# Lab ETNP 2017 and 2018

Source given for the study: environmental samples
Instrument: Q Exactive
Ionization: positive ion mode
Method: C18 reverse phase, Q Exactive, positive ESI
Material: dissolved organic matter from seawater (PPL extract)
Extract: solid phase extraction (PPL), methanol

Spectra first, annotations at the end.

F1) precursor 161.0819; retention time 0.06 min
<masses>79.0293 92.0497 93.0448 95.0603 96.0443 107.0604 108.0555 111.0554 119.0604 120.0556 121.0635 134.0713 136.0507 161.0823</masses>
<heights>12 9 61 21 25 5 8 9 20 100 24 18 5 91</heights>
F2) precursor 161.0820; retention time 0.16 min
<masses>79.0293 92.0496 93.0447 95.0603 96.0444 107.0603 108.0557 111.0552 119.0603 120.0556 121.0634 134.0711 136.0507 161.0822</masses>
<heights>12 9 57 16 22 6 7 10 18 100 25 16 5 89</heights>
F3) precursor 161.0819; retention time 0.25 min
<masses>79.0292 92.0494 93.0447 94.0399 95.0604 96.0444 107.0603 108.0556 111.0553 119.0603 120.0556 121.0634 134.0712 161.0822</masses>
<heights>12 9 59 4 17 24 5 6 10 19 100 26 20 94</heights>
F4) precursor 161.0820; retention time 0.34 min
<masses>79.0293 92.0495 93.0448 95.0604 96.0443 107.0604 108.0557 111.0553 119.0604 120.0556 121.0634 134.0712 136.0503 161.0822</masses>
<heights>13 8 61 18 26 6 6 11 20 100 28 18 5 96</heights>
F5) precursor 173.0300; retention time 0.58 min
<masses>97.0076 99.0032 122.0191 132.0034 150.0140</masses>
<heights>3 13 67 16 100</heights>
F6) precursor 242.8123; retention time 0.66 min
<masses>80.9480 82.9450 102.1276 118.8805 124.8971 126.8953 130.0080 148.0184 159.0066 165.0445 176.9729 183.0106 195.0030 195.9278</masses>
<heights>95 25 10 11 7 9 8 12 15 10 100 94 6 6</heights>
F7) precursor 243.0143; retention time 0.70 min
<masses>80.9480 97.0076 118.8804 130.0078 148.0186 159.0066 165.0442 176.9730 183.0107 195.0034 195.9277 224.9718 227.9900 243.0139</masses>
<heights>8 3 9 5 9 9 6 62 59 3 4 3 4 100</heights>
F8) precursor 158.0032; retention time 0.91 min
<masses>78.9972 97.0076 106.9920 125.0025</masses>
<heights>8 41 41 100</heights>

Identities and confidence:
F1 (161.0819): Composition C8H9N4+; not identified further.
Peak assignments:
m/z 79.0293 C4H3N2+
m/z 92.0497 C6H6N+
m/z 93.0448 C5H5N2+
m/z 95.0603 C5H7N2+
m/z 107.0604 C6H7N2+
m/z 108.0555 C5H6N3+
m/z 119.0604 C7H7N2+
m/z 120.0556 C6H6N3+
m/z 121.0635 C6H7N3+•
m/z 134.0713 C7H8N3+
m/z 161.0823 C8H9N4+ precursor
F2 (161.0820): Composition C8H9N4+; not identified further.
Peak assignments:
m/z 79.0293 C4H3N2+
m/z 92.0496 C6H6N+
m/z 93.0447 C5H5N2+
m/z 95.0603 C5H7N2+
m/z 107.0603 C6H7N2+
m/z 108.0557 C5H6N3+
m/z 119.0603 C7H7N2+
m/z 120.0556 C6H6N3+
m/z 121.0634 C6H7N3+•
m/z 134.0711 C7H8N3+
m/z 161.0822 C8H9N4+ precursor
F3 (161.0819): Composition C8H9N4+; not identified further.
Peak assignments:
m/z 79.0292 C4H3N2+
m/z 92.0494 C6H6N+
m/z 93.0447 C5H5N2+
m/z 95.0604 C5H7N2+
m/z 107.0603 C6H7N2+
m/z 108.0556 C5H6N3+
m/z 119.0603 C7H7N2+
m/z 120.0556 C6H6N3+
m/z 121.0634 C6H7N3+•
m/z 134.0712 C7H8N3+
m/z 161.0822 C8H9N4+ precursor
F4 (161.0820): Composition C8H9N4+; not identified further.
Peak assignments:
m/z 79.0293 C4H3N2+
m/z 92.0495 C6H6N+
m/z 93.0448 C5H5N2+
m/z 95.0604 C5H7N2+
m/z 107.0604 C6H7N2+
m/z 108.0557 C5H6N3+
m/z 119.0604 C7H7N2+
m/z 120.0556 C6H6N3+
m/z 121.0634 C6H7N3+•
m/z 134.0712 C7H8N3+
m/z 161.0822 C8H9N4+ precursor
F5 (173.0300): No annotation.
F6 (242.8123): No annotation.
F7 (243.0143): Unassigned.
F8 (158.0032): Unknown.
